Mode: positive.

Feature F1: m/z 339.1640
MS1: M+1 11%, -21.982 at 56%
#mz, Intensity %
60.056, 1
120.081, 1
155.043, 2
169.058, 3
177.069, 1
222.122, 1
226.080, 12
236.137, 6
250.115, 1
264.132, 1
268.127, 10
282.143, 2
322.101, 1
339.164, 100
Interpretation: Ion C13H24N4NaO5+, likely [M+Na]+ of C13H24N4O5; structure open. Confidence 0.98. tR 6.6 min. Energy setting: 30.
Annotated peaks: 120.081 C8H10N+; 155.043 C4H8N2NaO3+ (C9H16N2O2 lost); 169.058 C5H10N2NaO3+ (C8H14N2O2 lost); 222.122 C9H17N3NaO2+ (C4H7NO3 lost); 226.080 C7H13N3NaO4+ (C6H11NO lost); 236.137 C10H19N3NaO2+ (C3H5NO3 lost); 264.132 C11H19N3NaO3+ (C2H5NO2 lost); 268.127 C10H19N3NaO4+ (C3H5NO lost); 282.143 C11H21N3NaO4+ (C2H3NO lost); 339.164 C13H24N4NaO5+ precursor

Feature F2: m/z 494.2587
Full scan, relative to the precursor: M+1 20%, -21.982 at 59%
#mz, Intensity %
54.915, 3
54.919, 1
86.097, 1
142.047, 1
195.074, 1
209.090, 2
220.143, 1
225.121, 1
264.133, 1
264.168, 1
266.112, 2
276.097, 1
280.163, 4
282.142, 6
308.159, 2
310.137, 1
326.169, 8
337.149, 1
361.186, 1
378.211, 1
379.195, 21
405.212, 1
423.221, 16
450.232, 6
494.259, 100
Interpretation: Ion C21H37N5NaO7+, likely [M+Na]+ of C21H37N5O7; structure open. Confidence 0.99. tR 6.5 min. Energy setting: 30.
Annotated peaks: 142.047 C4H9NNaO3+; 209.090 C8H14N2NaO3+; 264.133 C11H19N3NaO3+; 266.112 C10H17N3NaO4+; 280.163 C12H23N3NaO3+; 282.142 C11H21N3NaO4+; 308.159 C13H23N3NaO4+ (C8H14N2O3 lost); 326.169 C13H25N3NaO5+ (C8H12N2O2 lost); 379.195 C16H28N4NaO5+ (C5H9NO2 lost); 423.221 C18H32N4NaO6+ (C3H5NO lost); 450.232 C19H33N5NaO6+ (C2H4O lost); 494.259 C21H37N5NaO7+ precursor

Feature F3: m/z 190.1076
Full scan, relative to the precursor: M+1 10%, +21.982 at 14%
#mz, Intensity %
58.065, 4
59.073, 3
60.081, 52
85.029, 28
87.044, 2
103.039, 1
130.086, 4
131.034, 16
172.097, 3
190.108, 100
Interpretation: The ion is C8H16NO4+. Confidence 1.00. tR 6.6 min. Energy setting: 30.
Annotated peaks: 58.065 C3H8N+ (C5H8O4 lost); 60.081 C3H10N+ (C5H6O4 lost); 85.029 C4H5O2+ (C4H11NO2 lost); 87.044 C4H7O2+ (C4H9NO2 lost); 130.086 C6H12NO2+ (C2H4O2 lost); 131.034 C5H7O4+ (C3H9N lost); 172.097 C8H14NO3+ (H2O lost); 190.108 C8H16NO4+ precursor

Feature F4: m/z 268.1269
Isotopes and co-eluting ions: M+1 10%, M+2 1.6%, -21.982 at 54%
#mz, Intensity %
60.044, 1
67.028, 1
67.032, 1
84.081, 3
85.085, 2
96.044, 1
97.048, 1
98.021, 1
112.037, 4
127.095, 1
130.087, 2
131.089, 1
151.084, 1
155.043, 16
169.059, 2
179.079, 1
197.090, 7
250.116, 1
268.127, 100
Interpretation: Ion C10H19N3NaO4+, likely [M+Na]+ of C10H19N3O4; structure open. Confidence 0.98. tR 6.5 min. Energy setting: 30.
Annotated peaks: 67.028 C3H3N2+; 84.081 C5H10N+ (C5H9N2NaO4 lost); 96.044 C5H6NO+ (C5H13N2NaO3 lost); 98.021 C2H5NNaO2+ (C8H14N2O2 lost); 112.037 C3H7NNaO2+ (C7H12N2O2 lost); 130.087 C6H12NO2+ (C4H7N2NaO2 lost); 151.084 C6H12N2NaO+ (C4H7NO3 lost); 155.043 C4H8N2NaO3+ (C6H11NO lost); 169.059 C5H10N2NaO3+ (C5H9NO lost); 179.079 C7H12N2NaO2+ (C3H7NO2 lost); 197.090 C7H14N2NaO3+ (C3H5NO lost); 250.116 C10H17N3NaO3+ (H2O lost); 268.127 C10H19N3NaO4+ precursor

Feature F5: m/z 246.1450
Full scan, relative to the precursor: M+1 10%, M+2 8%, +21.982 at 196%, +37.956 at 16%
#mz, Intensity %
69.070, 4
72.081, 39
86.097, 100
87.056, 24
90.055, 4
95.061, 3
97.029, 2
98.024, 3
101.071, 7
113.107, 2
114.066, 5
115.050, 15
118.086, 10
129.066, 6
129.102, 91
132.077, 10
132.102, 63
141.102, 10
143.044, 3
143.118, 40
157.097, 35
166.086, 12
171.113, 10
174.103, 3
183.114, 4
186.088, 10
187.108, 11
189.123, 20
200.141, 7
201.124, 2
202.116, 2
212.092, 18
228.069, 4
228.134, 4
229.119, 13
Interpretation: The ion is C10H20N3O4+. Confidence 1.00. tR 6.5 min. Energy setting: 30.
Annotated peaks: 72.081 C4H10N+ (C6H10N2O4 lost); 86.097 C5H12N+ (C5H8N2O4 lost); 87.056 C3H7N2O+ (C7H13NO3 lost); 101.071 C4H9N2O+ (C6H11NO3 lost); 114.066 C4H8N3O+ (C6H12O3 lost); 115.050 C4H7N2O2+ (C6H13NO2 lost); 118.086 C5H12NO2+ (C5H8N2O2 lost); 129.066 C5H9N2O2+ (C5H11NO2 lost); 129.102 C6H13N2O+ (C4H7NO3 lost); 132.077 C4H10N3O2+ (C6H10O2 lost); 132.102 C6H14NO2+ (C4H6N2O2 lost); 141.102 C7H13N2O+ (C3H7NO3 lost); 143.118 C7H15N2O+ (C3H5NO3 lost); 157.097 C7H13N2O2+ (C3H7NO2 lost); 166.086 C9H12NO2+ (CH8N2O2 lost); 171.113 C8H15N2O2+ (C2H5NO2 lost); 186.088 C7H12N3O3+ (C3H8O lost); 187.108 C8H15N2O3+ (C2H5NO lost); 189.123 C8H17N2O3+ (C2H3NO lost); 229.119 C10H17N2O4+ (NH3 lost)

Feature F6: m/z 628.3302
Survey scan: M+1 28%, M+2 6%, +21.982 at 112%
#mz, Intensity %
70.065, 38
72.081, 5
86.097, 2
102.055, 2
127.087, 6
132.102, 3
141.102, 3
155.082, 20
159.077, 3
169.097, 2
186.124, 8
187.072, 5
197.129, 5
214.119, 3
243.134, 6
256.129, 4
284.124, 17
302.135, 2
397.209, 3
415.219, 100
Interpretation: Ion C27H46N7O10+, likely [M+H]+ of C27H45N7O10; structure open. Likely class: Carboxylic acids and derivatives. Confidence 0.93. tR 6.5 min. Energy setting: 30.
Annotated peaks: 70.065 C4H8N+; 72.081 C4H10N+; 127.087 C6H11N2O+; 155.082 C7H11N2O2+; 186.124 C8H16N3O2+; 187.072 C7H11N2O4+; 197.129 C10H17N2O2+; 243.134 C11H19N2O4+; 284.124 C12H18N3O5+; 415.219 C18H31N4O7+

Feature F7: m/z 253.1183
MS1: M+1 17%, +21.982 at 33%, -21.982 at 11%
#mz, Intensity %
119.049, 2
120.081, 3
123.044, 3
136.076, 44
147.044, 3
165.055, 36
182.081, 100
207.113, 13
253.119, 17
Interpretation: Ion C12H17N2O4+, likely [M+H]+ of C12H16N2O4; structure open. Likely class: Carboxylic acids and derivatives. Confidence 0.99. tR 6.5 min. Energy setting: 30.
Candidates for C12H16N2O4 [M+H]+, with the chance of each: CC(N)C(=O)NC(Cc1ccc(O)cc1)C(=O)O: 0.50; CNCC(=O)NC(Cc1ccc(O)cc1)C(=O)O: 0.03; not listed: 0.47
Annotated peaks: 136.076 C8H10NO+ (C4H7NO3 lost); 165.055 C9H9O3+ (C3H8N2O lost); 182.081 C9H12NO3+ (C3H5NO lost); 207.113 C11H15N2O2+ (CH2O2 lost); 253.119 C12H17N2O4+ precursor

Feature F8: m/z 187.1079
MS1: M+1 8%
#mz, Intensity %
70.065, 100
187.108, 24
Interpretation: The ion is C8H15N2O3+. Confidence 1.00. tR 6.5 min. Energy setting: 30.
Candidates for C8H14N2O3 [M+H]+, with the chance of each: Alanyl-proline, CC(N)C(=O)N1CCCC1C(=O)O: 0.15; Methyl prolylglycinate, COC(=O)CNC(=O)C1CCCN1: 0.08; not listed: 0.77
Annotated peaks: 70.065 C4H8N+ (C4H7NO3 lost); 187.108 C8H15N2O3+ precursor

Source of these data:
MS platform: Thermo Q Exactive HF hybrid Orbitrap
Study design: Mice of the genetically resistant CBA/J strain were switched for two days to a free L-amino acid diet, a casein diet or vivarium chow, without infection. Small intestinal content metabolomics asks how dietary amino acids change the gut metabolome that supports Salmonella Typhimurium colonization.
Run type: pooled QC
This injection: chromatography: HILIC; XBridge BEH Amide (100 x 2.1mm,2.5um); material: Feces
Project: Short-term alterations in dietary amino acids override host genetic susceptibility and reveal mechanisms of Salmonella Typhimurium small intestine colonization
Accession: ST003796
